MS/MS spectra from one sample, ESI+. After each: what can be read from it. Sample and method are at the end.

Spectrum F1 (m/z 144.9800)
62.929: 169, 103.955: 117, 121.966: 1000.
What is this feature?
Unassigned. RT = 11.4 min

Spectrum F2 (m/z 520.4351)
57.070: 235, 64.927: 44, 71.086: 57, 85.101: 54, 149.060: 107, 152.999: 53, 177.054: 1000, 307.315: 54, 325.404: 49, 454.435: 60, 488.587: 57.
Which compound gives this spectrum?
Likely formula C32H54O4 ([M+NH4]+, ion C32H58NO4+). (p = 0.97). RT = 10.1 min.
Annotated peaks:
177.054: C10H9O3+
149.060: C9H9O2+
85.101: C6H13+
71.086: C5H11+
57.070: C4H9+

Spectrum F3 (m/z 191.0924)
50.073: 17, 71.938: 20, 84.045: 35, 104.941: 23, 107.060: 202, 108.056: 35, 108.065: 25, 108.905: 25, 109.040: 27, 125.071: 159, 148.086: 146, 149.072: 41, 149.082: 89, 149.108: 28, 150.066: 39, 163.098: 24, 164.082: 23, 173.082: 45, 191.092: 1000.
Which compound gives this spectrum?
Likely formula C9H10N4O ([M+H]+, ion C9H11N4O+). (p = 0.85). RT = 11.7 min.
Annotated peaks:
191.092: C9H11N4O+ (precursor)
173.082: C9H9N4+ (loss of H2O)
164.082: C8H10N3O+ (loss of HCN)
163.098: C8H11N4+ (loss of CO)
150.066: C7H8N3O+ (loss of C2H3N)
149.082: C7H9N4+ (loss of C2H2O)
149.072: C8H9N2O+ (loss of CH2N2)
148.086: C8H10N3+ (loss of HNCO)
125.071: C6H9N2O+ (loss of C3H2N2)
109.040: C5H5N2O+ (loss of C4H6N2)
108.056: C5H6N3+ (loss of C4H5NO)
107.060: C6H7N2+ (loss of C3H4N2O)
84.045: C4H6NO+

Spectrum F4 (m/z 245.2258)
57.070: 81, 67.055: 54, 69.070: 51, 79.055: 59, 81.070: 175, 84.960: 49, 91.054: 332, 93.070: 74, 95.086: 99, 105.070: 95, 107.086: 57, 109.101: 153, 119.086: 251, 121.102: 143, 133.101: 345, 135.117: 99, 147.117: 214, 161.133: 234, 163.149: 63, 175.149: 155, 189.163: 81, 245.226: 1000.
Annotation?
Ion formula C18H29+; adduct and structure open. (p = 1.00). RT = 7.2 min.
Annotated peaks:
245.226: C18H29+ (precursor)
189.163: C14H21+ (loss of C4H8)
175.149: C13H19+ (loss of C5H10)
161.133: C12H17+ (loss of C6H12)
147.117: C11H15+ (loss of C7H14)
135.117: C10H15+
133.101: C10H13+
121.102: C9H13+
119.086: C9H11+
109.101: C8H13+
107.086: C8H11+
105.070: C8H9+
95.086: C7H11+
93.070: C7H9+
91.054: C7H7+
81.070: C6H9+
79.055: C6H7+
69.070: C5H9+
67.055: C5H7+
57.070: C4H9+

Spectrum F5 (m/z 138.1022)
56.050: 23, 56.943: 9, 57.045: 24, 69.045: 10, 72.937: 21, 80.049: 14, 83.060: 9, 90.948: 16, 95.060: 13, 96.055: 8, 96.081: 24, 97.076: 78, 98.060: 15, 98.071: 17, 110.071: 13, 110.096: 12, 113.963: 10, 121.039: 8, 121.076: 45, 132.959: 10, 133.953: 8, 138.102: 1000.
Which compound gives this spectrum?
Ion formula C7H12N3+; adduct and structure open. (p = 1.00). RT = 11.8 min.
Annotated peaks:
138.102: C7H12N3+ (precursor)
121.076: C7H9N2+ (loss of NH3)
110.071: C5H8N3+ (loss of C2H4)
98.071: C4H8N3+ (loss of C3H4)
97.076: C5H9N2+ (loss of C2H3N)
96.081: C6H10N+ (loss of CH2N2)
96.055: C4H6N3+ (loss of C3H6)
95.060: C5H7N2+ (loss of C2H5N)
83.060: C4H7N2+ (loss of C3H5N)
80.049: C5H6N+ (loss of C2H6N2)
69.045: C3H5N2+ (loss of C4H7N)
57.045: C2H5N2+ (loss of C5H7N)
56.050: C3H6N+ (loss of C4H6N2)

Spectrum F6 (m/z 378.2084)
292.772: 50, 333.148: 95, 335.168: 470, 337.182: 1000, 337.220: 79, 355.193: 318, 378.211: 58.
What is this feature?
Not annotated. RT = 7.0 min

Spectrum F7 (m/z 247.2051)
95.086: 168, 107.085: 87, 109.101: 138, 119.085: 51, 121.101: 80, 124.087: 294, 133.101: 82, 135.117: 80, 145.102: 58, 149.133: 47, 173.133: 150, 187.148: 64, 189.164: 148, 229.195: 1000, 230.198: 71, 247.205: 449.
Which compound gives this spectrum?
Ion formula C17H27O+; adduct and structure open. (p = 1.00). RT = 7.1 min.
Possible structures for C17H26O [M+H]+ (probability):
CC(=O)CC1(C)C2CC3(CC=C2C)C(C)CCC13: 0.13
CCC=CCC=CCC=CCC=CCCC(C)=O (in silico): 0.03
other: 0.84
Annotated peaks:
247.205: C17H27O+ (precursor)
229.195: C17H25+ (loss of H2O)
189.164: C14H21+ (loss of C3H6O)
187.148: C14H19+ (loss of C3H8O)
173.133: C13H17+ (loss of C4H10O)
149.133: C11H17+ (loss of C6H10O)
145.102: C11H13+
135.117: C10H15+
133.101: C10H13+
121.101: C9H13+
119.085: C9H11+
109.101: C8H13+
107.085: C8H11+
95.086: C7H11+

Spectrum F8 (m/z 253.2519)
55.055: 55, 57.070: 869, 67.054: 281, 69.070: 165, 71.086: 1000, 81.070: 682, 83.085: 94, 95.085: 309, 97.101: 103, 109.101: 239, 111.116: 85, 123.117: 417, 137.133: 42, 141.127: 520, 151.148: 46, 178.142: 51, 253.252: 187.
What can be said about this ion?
Ion formula C17H33O+; adduct and structure open. Likely class: Fatty Acyls. (p = 1.00). RT = 8.1 min.
Annotated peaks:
253.252: C17H33O+ (precursor)
151.148: C11H19+
141.127: C9H17O+
137.133: C10H17+
123.117: C9H15+
111.116: C8H15+
109.101: C8H13+
97.101: C7H13+
95.085: C7H11+
83.085: C6H11+
81.070: C6H9+
71.086: C5H11+
69.070: C5H9+
67.054: C5H7+
57.070: C4H9+
55.055: C4H7+

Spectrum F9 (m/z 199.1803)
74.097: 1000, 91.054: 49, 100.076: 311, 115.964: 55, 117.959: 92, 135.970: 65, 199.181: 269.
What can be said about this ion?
Likely formula C11H22N2O ([M+H]+, ion C11H23N2O+). Likely class: Organic carbonic acids and derivatives. (p = 0.98). RT = 9.0 min.
Possible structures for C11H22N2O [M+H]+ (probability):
3-cyclohexyl-1,1-diethylurea, CCN(CC)C(=O)NC1CCCCC1: 0.27
other: 0.73
Annotated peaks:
199.181: C11H23N2O+ (precursor)
100.076: C5H10NO+ (loss of C6H13N)
91.054: C7H7+
74.097: C4H12N+

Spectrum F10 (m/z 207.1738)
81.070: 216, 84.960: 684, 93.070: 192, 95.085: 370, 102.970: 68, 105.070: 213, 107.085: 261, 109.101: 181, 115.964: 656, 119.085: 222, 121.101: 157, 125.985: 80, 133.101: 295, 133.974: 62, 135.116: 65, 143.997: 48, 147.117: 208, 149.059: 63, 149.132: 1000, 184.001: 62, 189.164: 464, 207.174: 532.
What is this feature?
Ion formula C14H23O+; adduct and structure open. (p = 1.00). RT = 7.1 min.
Annotated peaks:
207.174: C14H23O+ (precursor)
189.164: C14H21+ (loss of H2O)
149.132: C11H17+ (loss of C3H6O)
147.117: C11H15+ (loss of C3H8O)
135.116: C10H15+ (loss of C4H8O)
133.101: C10H13+ (loss of C4H10O)
121.101: C9H13+ (loss of C5H10O)
119.085: C9H11+ (loss of C5H12O)
109.101: C8H13+ (loss of C6H10O)
107.085: C8H11+
105.070: C8H9+
95.085: C7H11+
93.070: C7H9+
81.070: C6H9+

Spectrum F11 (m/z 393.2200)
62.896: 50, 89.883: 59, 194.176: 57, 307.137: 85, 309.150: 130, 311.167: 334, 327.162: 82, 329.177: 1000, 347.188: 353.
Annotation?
Unassigned. RT = 8.2 min

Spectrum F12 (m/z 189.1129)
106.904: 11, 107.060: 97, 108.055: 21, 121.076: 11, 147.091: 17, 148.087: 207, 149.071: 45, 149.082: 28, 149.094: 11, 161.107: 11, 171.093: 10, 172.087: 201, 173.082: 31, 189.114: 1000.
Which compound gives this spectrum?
Ion formula C10H13N4+; adduct and structure open. Possibly formed in the source. (p = 1.00). RT = 11.8 min.
Annotated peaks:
189.114: C10H13N4+ (precursor)
173.082: C9H9N4+ (loss of CH4)
172.087: C10H10N3+ (loss of NH3)
149.082: C7H9N4+ (loss of C3H4)
148.087: C8H10N3+ (loss of C2H3N)
147.091: C9H11N2+ (loss of CH2N2)
121.076: C7H9N2+ (loss of C3H4N2)
108.055: C5H6N3+ (loss of C5H7N)
107.060: C6H7N2+ (loss of C4H6N2)

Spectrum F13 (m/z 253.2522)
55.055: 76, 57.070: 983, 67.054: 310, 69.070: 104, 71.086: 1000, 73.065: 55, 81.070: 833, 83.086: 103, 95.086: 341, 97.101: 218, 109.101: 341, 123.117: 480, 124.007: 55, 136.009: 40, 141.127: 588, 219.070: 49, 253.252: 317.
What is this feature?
Ion formula C17H33O+; adduct and structure open. Likely class: Fatty Acyls. (p = 1.00). RT = 7.2 min.
Annotated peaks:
253.252: C17H33O+ (precursor)
141.127: C9H17O+
123.117: C9H15+
109.101: C8H13+
97.101: C7H13+
95.086: C7H11+
83.086: C6H11+
81.070: C6H9+
73.065: C4H9O+
71.086: C5H11+
69.070: C5H9+
67.054: C5H7+
57.070: C4H9+
55.055: C4H7+

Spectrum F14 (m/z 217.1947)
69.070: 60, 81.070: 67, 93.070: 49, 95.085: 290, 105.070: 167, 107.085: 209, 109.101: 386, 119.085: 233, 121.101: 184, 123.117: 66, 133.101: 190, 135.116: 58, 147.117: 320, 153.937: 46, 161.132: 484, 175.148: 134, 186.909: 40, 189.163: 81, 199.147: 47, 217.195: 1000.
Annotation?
Ion formula C16H25+; adduct and structure open. (p = 1.00). RT = 7.1 min.
Annotated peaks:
217.195: C16H25+ (precursor)
189.163: C14H21+ (loss of C2H4)
175.148: C13H19+ (loss of C3H6)
161.132: C12H17+ (loss of C4H8)
147.117: C11H15+ (loss of C5H10)
135.116: C10H15+ (loss of C6H10)
133.101: C10H13+ (loss of C6H12)
123.117: C9H15+ (loss of C7H10)
121.101: C9H13+ (loss of C7H12)
119.085: C9H11+ (loss of C7H14)
109.101: C8H13+
107.085: C8H11+
105.070: C8H9+
95.085: C7H11+
93.070: C7H9+
81.070: C6H9+
69.070: C5H9+

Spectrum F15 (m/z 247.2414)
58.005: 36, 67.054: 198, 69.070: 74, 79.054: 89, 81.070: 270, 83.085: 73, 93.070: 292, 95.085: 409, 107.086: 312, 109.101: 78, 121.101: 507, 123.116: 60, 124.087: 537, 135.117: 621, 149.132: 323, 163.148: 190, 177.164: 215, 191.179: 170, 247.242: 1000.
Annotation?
Ion formula C18H31+; adduct and structure open. (p = 1.00). RT = 8.0 min.
Annotated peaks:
247.242: C18H31+ (precursor)
191.179: C14H23+ (loss of C4H8)
177.164: C13H21+ (loss of C5H10)
163.148: C12H19+ (loss of C6H12)
149.132: C11H17+ (loss of C7H14)
135.117: C10H15+
123.116: C9H15+
121.101: C9H13+
109.101: C8H13+
107.086: C8H11+
95.085: C7H11+
93.070: C7H9+
83.085: C6H11+
81.070: C6H9+
79.054: C6H7+
69.070: C5H9+
67.054: C5H7+

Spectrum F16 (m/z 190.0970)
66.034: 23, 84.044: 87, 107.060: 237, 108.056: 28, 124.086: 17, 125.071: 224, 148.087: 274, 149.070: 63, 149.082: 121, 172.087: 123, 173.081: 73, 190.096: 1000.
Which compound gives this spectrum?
Ion formula C10H12N3O+; adduct and structure open. (p = 1.00). RT = 11.7 min.
Annotated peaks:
190.096: C10H12N3O+ (precursor)
172.087: C10H10N3+ (loss of H2O)
149.070: C8H9N2O+ (loss of C2H3N)
148.087: C8H10N3+ (loss of C2H2O)
125.071: C6H9N2O+ (loss of C4H3N)
124.086: C6H10N3+ (loss of C4H2O)
108.056: C5H6N3+ (loss of C5H6O)
107.060: C6H7N2+ (loss of C4H5NO)
84.044: C4H6NO+
66.034: C4H4N+

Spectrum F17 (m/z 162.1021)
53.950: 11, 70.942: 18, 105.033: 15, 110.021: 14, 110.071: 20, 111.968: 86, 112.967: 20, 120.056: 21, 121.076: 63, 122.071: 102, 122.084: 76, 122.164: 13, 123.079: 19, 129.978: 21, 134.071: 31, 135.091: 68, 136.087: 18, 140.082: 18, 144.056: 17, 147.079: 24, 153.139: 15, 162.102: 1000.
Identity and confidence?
Ion formula C9H12N3+; adduct and structure open. (p = 1.00). RT = 11.8 min.
Annotated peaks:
162.102: C9H12N3+ (precursor)
147.079: C8H9N3+•
136.087: C7H10N3+ (loss of C2H2)
135.091: C8H11N2+ (loss of HCN)
134.071: C7H8N3+ (loss of C2H4)
123.079: C6H9N3+•
122.084: C7H10N2+•
122.071: C6H8N3+ (loss of C3H4)
121.076: C7H9N2+ (loss of C2H3N)
120.056: C6H6N3+ (loss of C3H6)
110.071: C5H8N3+ (loss of C4H4)

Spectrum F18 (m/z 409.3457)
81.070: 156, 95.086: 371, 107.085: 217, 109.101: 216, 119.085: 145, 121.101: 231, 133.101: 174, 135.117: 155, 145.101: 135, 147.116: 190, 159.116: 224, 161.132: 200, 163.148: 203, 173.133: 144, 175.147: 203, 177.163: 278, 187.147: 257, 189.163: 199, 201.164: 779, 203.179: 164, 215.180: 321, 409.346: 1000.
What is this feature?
Ion formula C29H45O+; adduct and structure open. (p = 1.00). RT = 8.1 min.
Annotated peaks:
409.346: C29H45O+ (precursor)
215.180: C16H23+
203.179: C15H23+
201.164: C15H21+
189.163: C14H21+
187.147: C14H19+
177.163: C13H21+
175.147: C13H19+
173.133: C13H17+
163.148: C12H19+
161.132: C12H17+
159.116: C12H15+
147.116: C11H15+
145.101: C11H13+
135.117: C10H15+
133.101: C10H13+
121.101: C9H13+
119.085: C9H11+
109.101: C8H13+
107.085: C8H11+
95.086: C7H11+
81.070: C6H9+

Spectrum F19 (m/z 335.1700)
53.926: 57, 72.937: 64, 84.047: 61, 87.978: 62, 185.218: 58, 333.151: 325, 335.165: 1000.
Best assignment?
Unassigned. RT = 7.9 min

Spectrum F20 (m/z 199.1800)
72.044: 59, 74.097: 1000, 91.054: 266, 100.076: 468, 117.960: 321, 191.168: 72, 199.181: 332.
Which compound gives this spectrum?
Likely formula C11H22N2O ([M+H]+, ion C11H23N2O+). Likely class: Organic carbonic acids and derivatives. (p = 0.91). RT = 8.5 min.
Possible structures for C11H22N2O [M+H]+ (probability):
3-cyclohexyl-1,1-diethylurea, CCN(CC)C(=O)NC1CCCCC1: 0.20
other: 0.80
Annotated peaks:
199.181: C11H23N2O+ (precursor)
100.076: C5H10NO+ (loss of C6H13N)
91.054: C7H7+
74.097: C4H12N+
72.044: C3H6NO+

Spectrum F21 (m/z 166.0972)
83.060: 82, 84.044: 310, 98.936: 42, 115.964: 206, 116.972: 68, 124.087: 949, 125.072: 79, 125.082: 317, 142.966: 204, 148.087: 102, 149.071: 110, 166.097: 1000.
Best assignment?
Likely formula C8H11N3O ([M+H]+, ion C8H12N3O+). (p = 0.97). RT = 11.7 min.
Possible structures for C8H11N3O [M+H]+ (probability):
N-(2,5-dimethylpyrimidin-4-yl)acetamide, CC(=O)Nc1nc(C)ncc1C (in silico): 0.08
CC(=O)Nc1cnc(C)nc1C (in silico): 0.07
1-(4,6-dimethyl-1,3,5-triazin-2-yl)propan-2-one, CC(=O)Cc1nc(C)nc(C)n1: 0.03
N-(2,6-dimethylpyrimidin-4-yl)acetamide, CC(=O)Nc1cc(C)nc(C)n1 (in silico): 0.03
other: 0.79
Annotated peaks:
166.097: C8H12N3O+ (precursor)
149.071: C8H9N2O+ (loss of NH3)
148.087: C8H10N3+ (loss of H2O)
125.072: C6H9N2O+ (loss of C2H3N)
124.087: C6H10N3+ (loss of C2H2O)
84.044: C4H6NO+ (loss of C4H6N2)
83.060: C4H7N2+ (loss of C4H5NO)

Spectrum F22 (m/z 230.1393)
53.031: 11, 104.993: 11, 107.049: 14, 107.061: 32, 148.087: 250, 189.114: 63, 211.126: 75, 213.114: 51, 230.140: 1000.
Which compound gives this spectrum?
Likely formula C12H15N5 ([M+H]+, ion C12H16N5+). Likely class: Diazines. (p = 0.94). RT = 11.8 min.
Possible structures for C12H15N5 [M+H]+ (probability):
Cc1cc(Nc2cc(C)nc(C)n2)nc(C)n1: 0.19
Cc1cc(Nc2nc(C)cc(C)n2)nc(C)n1 (in silico): 0.06
Cc1cc(C)nc(Nc2nc(C)cc(C)n2)n1: 0.05
Cc1cc(C)nc(Cc2nc(C)nc(C)n2)n1: 0.03
other: 0.67
Annotated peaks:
230.140: C12H16N5+ (precursor)
189.114: C10H13N4+ (loss of C2H3N)
148.087: C8H10N3+ (loss of C4H6N2)
107.061: C6H7N2+

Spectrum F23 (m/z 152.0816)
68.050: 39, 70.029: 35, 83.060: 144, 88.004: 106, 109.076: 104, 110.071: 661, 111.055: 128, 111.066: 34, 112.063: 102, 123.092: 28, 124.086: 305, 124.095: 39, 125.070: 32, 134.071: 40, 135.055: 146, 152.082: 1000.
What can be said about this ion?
Ion formula C7H10N3O+; adduct and structure open. (p = 1.00). RT = 11.7 min.
Annotated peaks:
152.082: C7H10N3O+ (precursor)
135.055: C7H7N2O+ (loss of NH3)
134.071: C7H8N3+ (loss of H2O)
125.070: C6H9N2O+ (loss of HCN)
124.086: C6H10N3+ (loss of CO)
111.055: C5H7N2O+ (loss of C2H3N)
110.071: C5H8N3+ (loss of C2H2O)
109.076: C6H9N2+ (loss of HNCO)
83.060: C4H7N2+ (loss of C3H3NO)
70.029: C3H4NO+ (loss of C4H6N2)
68.050: C4H6N+ (loss of C3H4N2O)

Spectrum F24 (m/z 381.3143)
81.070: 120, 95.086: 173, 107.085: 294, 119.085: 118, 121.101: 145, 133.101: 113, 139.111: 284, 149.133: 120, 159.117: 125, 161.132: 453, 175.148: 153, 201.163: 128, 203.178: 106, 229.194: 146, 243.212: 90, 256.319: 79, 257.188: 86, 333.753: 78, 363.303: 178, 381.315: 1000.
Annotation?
Ion formula C27H41O+; adduct and structure open. (p = 0.98). RT = 7.3 min.
Annotated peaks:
381.315: C27H41O+ (precursor)
363.303: C27H39+ (loss of H2O)
229.194: C17H25+
203.178: C15H23+
201.163: C15H21+
175.148: C13H19+
161.132: C12H17+
159.117: C12H15+
149.133: C11H17+
139.111: C9H15O+
133.101: C10H13+
121.101: C9H13+
119.085: C9H11+
107.085: C8H11+
95.086: C7H11+
81.070: C6H9+

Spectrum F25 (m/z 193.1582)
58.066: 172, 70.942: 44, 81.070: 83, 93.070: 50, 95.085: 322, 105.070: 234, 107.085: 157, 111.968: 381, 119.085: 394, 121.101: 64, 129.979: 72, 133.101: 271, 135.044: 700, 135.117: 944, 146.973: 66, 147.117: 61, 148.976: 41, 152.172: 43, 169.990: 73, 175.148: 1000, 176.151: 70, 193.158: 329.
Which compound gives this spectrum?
Ion formula C13H21O+; adduct and structure open. Likely class: Prenol lipids. (p = 1.00). RT = 8.1 min.
Possible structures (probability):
Ionone, CC(=O)C=CC1C(C)=CCCC1(C)C as [M+H]+: 0.16
4-(6,6-dimethyl-2-bicyclo[3.1.1]hept-2-enyl)butan-2-one, CC(=O)CCC1=CCC2CC1C2(C)C as [M+H]+: 0.03
C=C1CCC(O)C(C)(C)C1CCC(C)=O as [M+H-H2O]+: 0.03
other: 0.78
Annotated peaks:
193.158: C13H21O+ (precursor)
175.148: C13H19+ (loss of H2O)
147.117: C11H15+ (loss of C2H6O)
135.117: C10H15+ (loss of C3H6O)
133.101: C10H13+ (loss of C3H8O)
121.101: C9H13+ (loss of C4H8O)
119.085: C9H11+ (loss of C4H10O)
107.085: C8H11+ (loss of C5H10O)
105.070: C8H9+ (loss of C5H12O)
95.085: C7H11+ (loss of C6H10O)
93.070: C7H9+
81.070: C6H9+

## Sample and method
Sample origin: Mus musculus
Instrument: Q Exactive
Sample metadata: method: C18 reverse phase, positive mode, Q Exactive; strain: C57BL/6N; sleep: sleep deprivation; material: stool; latitude and longitude as deposited: 42.06 N, 87.67 W; treatment: MV; extract: methanol-water (1:1); time: pre sleep deprivation
Title: ONR Primary - Stool
Keywords: sleep, GNPS, ONR, Stool, Metabolomics
